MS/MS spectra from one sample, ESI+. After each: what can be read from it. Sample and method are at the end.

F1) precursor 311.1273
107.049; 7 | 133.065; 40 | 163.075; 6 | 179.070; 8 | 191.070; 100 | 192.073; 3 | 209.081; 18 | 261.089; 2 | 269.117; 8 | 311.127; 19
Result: Ion formula C19H19O4+; adduct and structure open. Confidence 0.99. RT = 3.0 min.
Peak formulas, by exact mass: 107.049 = C7H7O+ | 133.065 = C9H9O+ | 163.075 = C10H11O2+ | 179.070 = C10H11O3+ | 191.070 = C11H11O3+ | 209.081 = C11H13O4+ | 269.117 = C17H17O3+ (loss of C2H2O) | 311.127 = C19H19O4+ precursor

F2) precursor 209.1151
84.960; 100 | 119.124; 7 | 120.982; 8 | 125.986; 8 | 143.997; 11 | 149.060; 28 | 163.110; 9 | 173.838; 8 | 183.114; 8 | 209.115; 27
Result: Unassigned. RT = 3.1 min

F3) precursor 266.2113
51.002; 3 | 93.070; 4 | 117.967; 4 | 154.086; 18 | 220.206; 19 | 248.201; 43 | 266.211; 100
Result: Ion formula C16H28NO2+; adduct and structure open. Confidence 1.00. RT = 4.5 min.
Peak formulas, by exact mass: 93.070 = C7H9+ | 154.086 = C8H12NO2+ | 220.206 = C15H26N+ (loss of CH2O2) | 248.201 = C16H26NO+ (loss of H2O) | 266.211 = C16H28NO2+ precursor

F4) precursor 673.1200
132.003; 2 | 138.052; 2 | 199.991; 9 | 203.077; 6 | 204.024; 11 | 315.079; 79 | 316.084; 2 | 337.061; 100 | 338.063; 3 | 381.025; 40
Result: No annotation. RT = 0.4 min

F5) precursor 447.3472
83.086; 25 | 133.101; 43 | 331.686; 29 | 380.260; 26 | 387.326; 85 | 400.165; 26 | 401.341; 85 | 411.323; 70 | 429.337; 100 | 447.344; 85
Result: Ion formula C28H47O4+; adduct and structure open. Confidence 0.98. RT = 7.1 min.
Possible structures for C28H46O4 [M+H]+ (probability): Ganocalidophin C, CC(CCC(C)C(C)(C)O)C1CCC2(O)C3=CC(=O)C4CC(O)CCC4(C)C3CCC12C 10% | 3,5,9-Trihydroxyergost-7-en-6-one, CC(C)C(C)CCC(C)C1CCC2C3=CC(=O)C4(O)CC(O)CCC4(C)C3(O)CCC21C 3% | none of these 87%
Peak formulas, by exact mass: 83.086 = C6H11+ | 133.101 = C10H13+ | 387.326 = C26H43O2+ (loss of C2H4O2) | 401.341 = C27H45O2+ (loss of CH2O2) | 429.337 = C28H45O3+ (loss of H2O) | 447.344 = C28H47O4+ precursor

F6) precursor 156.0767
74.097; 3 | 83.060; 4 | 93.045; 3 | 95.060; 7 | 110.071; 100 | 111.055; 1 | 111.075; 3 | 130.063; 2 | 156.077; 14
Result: Ion formula C6H10N3O2+; adduct and structure open. Confidence 1.00. RT = 0.3 min.
Peak formulas, by exact mass: 83.060 = C4H7N2+ (loss of C2H3NO2) | 95.060 = C5H7N2+ (loss of CH3NO2) | 110.071 = C5H8N3+ (loss of CH2O2) | 156.077 = C6H10N3O2+ precursor

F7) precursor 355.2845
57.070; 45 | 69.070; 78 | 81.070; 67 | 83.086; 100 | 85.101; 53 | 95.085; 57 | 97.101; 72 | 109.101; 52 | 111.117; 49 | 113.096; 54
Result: Ion formula C21H39O4+; adduct and structure open. Confidence 1.00. RT = 6.6 min.
Peak formulas, by exact mass: 57.070 = C4H9+ | 69.070 = C5H9+ | 81.070 = C6H9+ | 83.086 = C6H11+ | 85.101 = C6H13+ | 95.085 = C7H11+ | 97.101 = C7H13+ | 109.101 = C8H13+ | 111.117 = C8H15+ | 113.096 = C7H13O+

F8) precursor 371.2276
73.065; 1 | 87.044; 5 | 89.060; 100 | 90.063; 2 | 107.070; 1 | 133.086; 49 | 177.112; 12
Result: Ion formula C16H35O9+; adduct and structure open. Confidence 0.99. RT = 2.5 min.
Peak formulas, by exact mass: 87.044 = C4H7O2+ | 89.060 = C4H9O2+ | 133.086 = C6H13O3+ | 177.112 = C8H17O4+

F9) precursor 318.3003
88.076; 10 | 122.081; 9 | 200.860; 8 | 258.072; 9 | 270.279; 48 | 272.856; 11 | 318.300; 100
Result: Ion formula C18H40NO3+; adduct and structure open. Confidence 0.99. RT = 5.7 min.
Possible structures for C18H39NO3 [M+H]+ (probability): N,N-bis(2-hydroxyethyl)tetradecan-1-amine oxide, CCCCCCCCCCCCCC[N+]([O-])(CCO)CCO 27% | none of these 73%
Peak formulas, by exact mass: 88.076 = C4H10NO+ | 122.081 = C4H12NO3+ | 270.279 = C17H36NO+ (loss of CH4O2) | 318.300 = C18H40NO3+ precursor

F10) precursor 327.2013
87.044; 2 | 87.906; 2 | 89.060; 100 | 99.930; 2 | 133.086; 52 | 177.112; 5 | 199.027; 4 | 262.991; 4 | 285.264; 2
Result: Ion formula C14H31O8+; adduct and structure open. Likely class: Organooxygen compounds. Confidence 1.00. RT = 2.2 min.
Peak formulas, by exact mass: 89.060 = C4H9O2+ | 133.086 = C6H13O3+ | 177.112 = C8H17O4+

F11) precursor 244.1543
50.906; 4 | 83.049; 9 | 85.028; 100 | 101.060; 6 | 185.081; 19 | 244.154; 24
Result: Ion formula C12H22NO4+; adduct and structure open. Confidence 1.00. RT = 1.3 min.
Peak formulas, by exact mass: 83.049 = C5H7O+ | 85.028 = C4H5O2+ | 101.060 = C5H9O2+ | 185.081 = C9H13O4+ (loss of C3H9N) | 244.154 = C12H22NO4+ precursor

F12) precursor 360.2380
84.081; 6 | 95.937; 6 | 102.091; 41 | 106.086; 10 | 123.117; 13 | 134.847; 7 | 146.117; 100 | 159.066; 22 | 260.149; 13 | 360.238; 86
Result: C18H34NO6+; most likely C18H33NO6 as [M+H]+. No structure assigned. Confidence 0.96. RT = 2.4 min.
Possible structures for C18H33NO6 [M+H]+ (probability): COC(=O)CCC(=O)OC1CC(C)(C)N(OCC(C)(C)O)C(C)(C)C1 4% | CC(C)(O)CON1C(C)(C)CC(OC(=O)CCCC(=O)O)CC1(C)C 3% | CC1(C)CC(O)CC(C)(C)N1CCOCCOC(=O)CCCC(=O)O (in silico) 3% | none of these 90%
Peak formulas, by exact mass: 84.081 = C5H10N+ | 102.091 = C5H12NO+ | 106.086 = C4H12NO2+ | 123.117 = C9H15+ | 146.117 = C7H16NO2+ | 159.066 = C7H11O4+ | 260.149 = C12H22NO5+ | 360.238 = C18H34NO6+ precursor

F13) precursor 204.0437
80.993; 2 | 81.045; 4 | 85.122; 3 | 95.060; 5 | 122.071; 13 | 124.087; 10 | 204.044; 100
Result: Ion formula C6H10N3O3S+; adduct and structure open. Confidence 0.99. RT = 2.4 min.
Peak formulas, by exact mass: 81.045 = C4H5N2+ | 95.060 = C5H7N2+ | 122.071 = C6H8N3+ (loss of H2O3S) | 124.087 = C6H10N3+ (loss of SO3) | 204.044 = C6H10N3O3S+ precursor

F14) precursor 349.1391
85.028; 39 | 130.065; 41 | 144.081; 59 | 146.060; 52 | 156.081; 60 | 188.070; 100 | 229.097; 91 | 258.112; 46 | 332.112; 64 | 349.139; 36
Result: Ion formula C17H21N2O6+; adduct and structure open. Confidence 1.00. RT = 0.8 min.
Peak formulas, by exact mass: 85.028 = C4H5O2+ | 130.065 = C9H8N+ | 144.081 = C10H10N+ | 146.060 = C9H8NO+ | 156.081 = C11H10N+ | 188.070 = C11H10NO2+ | 229.097 = C13H13N2O2+ | 258.112 = C15H16NO3+ (loss of C2H5NO3) | 332.112 = C17H18NO6+ (loss of NH3) | 349.139 = C17H21N2O6+ precursor

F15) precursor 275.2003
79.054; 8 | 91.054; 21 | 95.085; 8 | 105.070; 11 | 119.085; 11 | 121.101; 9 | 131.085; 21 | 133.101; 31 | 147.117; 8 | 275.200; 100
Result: Ion formula C18H27O2+; adduct and structure open. Likely class: Fatty Acyls. Confidence 1.00. RT = 5.9 min.
Peak formulas, by exact mass: 79.054 = C6H7+ | 91.054 = C7H7+ | 95.085 = C7H11+ | 105.070 = C8H9+ | 119.085 = C9H11+ | 121.101 = C9H13+ | 131.085 = C10H11+ | 133.101 = C10H13+ | 147.117 = C11H15+ | 275.200 = C18H27O2+ precursor

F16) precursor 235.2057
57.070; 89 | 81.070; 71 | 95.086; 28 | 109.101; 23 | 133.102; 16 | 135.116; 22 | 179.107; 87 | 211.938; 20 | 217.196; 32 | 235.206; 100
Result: Ion formula C16H27O+; adduct and structure open. Confidence 0.99. RT = 6.4 min.
Peak formulas, by exact mass: 57.070 = C4H9+ | 81.070 = C6H9+ | 95.086 = C7H11+ | 109.101 = C8H13+ | 133.102 = C10H13+ | 135.116 = C10H15+ | 217.196 = C16H25+ (loss of H2O) | 235.206 = C16H27O+ precursor

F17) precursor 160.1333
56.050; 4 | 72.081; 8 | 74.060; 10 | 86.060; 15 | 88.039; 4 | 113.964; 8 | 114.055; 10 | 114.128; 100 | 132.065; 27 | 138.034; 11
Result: Ion formula C8H18NO2+; adduct and structure open. Likely class: Carboxylic acids and derivatives. Confidence 1.00. RT = 2.0 min.
Peak formulas, by exact mass: 56.050 = C3H6N+ | 72.081 = C4H10N+ (loss of C4H8O2) | 74.060 = C3H8NO+ (loss of C5H10O) | 86.060 = C4H8NO+ (loss of C4H10O) | 88.039 = C3H6NO2+ (loss of C5H12) | 114.128 = C7H16N+ (loss of CH2O2)

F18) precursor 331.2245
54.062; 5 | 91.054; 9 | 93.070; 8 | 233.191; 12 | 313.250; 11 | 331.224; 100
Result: Ion formula C19H32NaO3+; adduct and structure open. Another ion of the same compound would help confirm this. Confidence 0.92. RT = 7.0 min.
Peak formulas, by exact mass: 91.054 = C7H7+ | 93.070 = C7H9+ | 233.191 = C16H25O+ (loss of C3H7NaO2) | 331.224 = C19H32NaO3+ precursor

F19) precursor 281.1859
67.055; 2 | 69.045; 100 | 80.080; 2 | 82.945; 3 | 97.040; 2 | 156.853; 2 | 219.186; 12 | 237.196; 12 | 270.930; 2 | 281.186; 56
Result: C15H25N2O3+; most likely C15H24N2O3 as [M+H]+. No structure assigned. Confidence 0.79. RT = 4.0 min.
Peak formulas, by exact mass: 69.045 = C3H5N2+ | 219.186 = C14H23N2+ (loss of CH2O3) | 237.196 = C14H25N2O+ (loss of CO2) | 281.186 = C15H25N2O3+ precursor

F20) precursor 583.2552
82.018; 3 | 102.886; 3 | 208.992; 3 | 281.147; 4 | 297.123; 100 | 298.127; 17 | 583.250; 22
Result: Ion formula C33H35N4O6+; adduct and structure open. Confidence 0.94. RT = 4.9 min.
Peak formulas, by exact mass: 297.123 = C17H17N2O3+ | 583.250 = C33H35N4O6+ precursor

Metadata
Organism: Homo sapiens
Instrument: Q Exactive
Sample: clinical group: sleep deprivation; extract: methanol-water (4:1); time: Visit1; sampling clock time: 11:15; material: blood plasma; method: C18 positive mode Q Exactive
Study: ONR Primary - Human-Plasma
Repository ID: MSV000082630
